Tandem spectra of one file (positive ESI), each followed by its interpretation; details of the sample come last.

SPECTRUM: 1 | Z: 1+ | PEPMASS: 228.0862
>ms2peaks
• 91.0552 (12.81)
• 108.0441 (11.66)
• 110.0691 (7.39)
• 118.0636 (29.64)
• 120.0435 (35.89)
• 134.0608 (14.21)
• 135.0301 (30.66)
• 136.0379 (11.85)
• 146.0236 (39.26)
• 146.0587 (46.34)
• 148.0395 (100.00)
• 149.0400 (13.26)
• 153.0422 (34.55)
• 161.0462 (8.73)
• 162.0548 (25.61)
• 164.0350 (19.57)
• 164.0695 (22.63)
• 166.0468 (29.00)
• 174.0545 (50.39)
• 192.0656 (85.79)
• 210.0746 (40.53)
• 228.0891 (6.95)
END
C10H14NO5+; most likely C10H13NO5 as [M+H]+. No structure assigned. Likely class: Benzene and substituted derivatives. (p = 1.00). Retention 22 s.

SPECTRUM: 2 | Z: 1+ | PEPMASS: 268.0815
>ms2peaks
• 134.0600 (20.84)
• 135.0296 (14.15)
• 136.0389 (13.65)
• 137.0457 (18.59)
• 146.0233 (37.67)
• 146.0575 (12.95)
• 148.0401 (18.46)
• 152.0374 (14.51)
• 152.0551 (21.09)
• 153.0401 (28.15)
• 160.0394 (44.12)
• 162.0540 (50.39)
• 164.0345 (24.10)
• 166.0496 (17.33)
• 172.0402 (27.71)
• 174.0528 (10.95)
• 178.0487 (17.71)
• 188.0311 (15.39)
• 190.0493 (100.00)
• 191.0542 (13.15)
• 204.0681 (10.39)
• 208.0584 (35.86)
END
C12H14NO6+; most likely C12H13NO6 as [M+H]+. No structure assigned. (p = 0.94). Retention 26 s.
Chance of each structure for C12H13NO6 [M+H]+: 0.11 O=C(O)c1cccc2c1NC1OCC(O)CC1(O)O2 | 0.89 none of these

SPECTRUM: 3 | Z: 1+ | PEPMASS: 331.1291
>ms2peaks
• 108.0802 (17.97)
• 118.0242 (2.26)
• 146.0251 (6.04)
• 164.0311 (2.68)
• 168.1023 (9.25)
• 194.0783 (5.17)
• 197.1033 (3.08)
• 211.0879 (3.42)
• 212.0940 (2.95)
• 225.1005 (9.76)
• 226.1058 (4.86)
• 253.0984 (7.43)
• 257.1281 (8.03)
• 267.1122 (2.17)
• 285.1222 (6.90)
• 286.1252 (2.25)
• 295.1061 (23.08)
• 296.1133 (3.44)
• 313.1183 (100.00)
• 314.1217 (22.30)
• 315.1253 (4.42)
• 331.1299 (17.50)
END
C17H19N2O5+; most likely C17H18N2O5 as [M+H]+. No structure assigned. (p = 0.96). Retention 196 s.

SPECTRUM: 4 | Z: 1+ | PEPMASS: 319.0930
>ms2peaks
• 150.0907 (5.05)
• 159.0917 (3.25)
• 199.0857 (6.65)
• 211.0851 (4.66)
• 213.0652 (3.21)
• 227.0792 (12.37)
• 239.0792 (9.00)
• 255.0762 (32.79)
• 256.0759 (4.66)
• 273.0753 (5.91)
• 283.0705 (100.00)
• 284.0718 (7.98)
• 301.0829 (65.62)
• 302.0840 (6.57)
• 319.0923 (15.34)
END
C15H15N2O6+; most likely C15H14N2O6 as [M+H]+. No structure assigned. (p = 0.98). Retention 202 s.

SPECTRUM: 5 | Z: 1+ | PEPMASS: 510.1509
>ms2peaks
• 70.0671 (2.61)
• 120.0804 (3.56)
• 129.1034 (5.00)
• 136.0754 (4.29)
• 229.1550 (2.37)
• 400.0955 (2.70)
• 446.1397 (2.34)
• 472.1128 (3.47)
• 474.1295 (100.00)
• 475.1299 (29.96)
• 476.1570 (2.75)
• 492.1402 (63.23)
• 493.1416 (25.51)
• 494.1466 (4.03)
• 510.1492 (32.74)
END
The ion is best explained as C18H21FN9O8+. Retention 203 s.

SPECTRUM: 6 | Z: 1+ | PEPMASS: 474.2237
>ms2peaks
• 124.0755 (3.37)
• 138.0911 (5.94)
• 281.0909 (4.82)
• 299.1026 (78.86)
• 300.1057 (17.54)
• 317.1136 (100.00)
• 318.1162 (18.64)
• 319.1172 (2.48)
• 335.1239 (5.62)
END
The ion is C24H32N3O7+. (p = 0.96). Retention 205 s.

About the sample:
Sample origin: Homo sapiens
Acquired on: impact
Run details: treatment: surgery (ileocolonic resection or colectomy); material: feces; clinical group: ulcerative colitis
Dataset: SEED Grants - IBD Fecal
MassIVE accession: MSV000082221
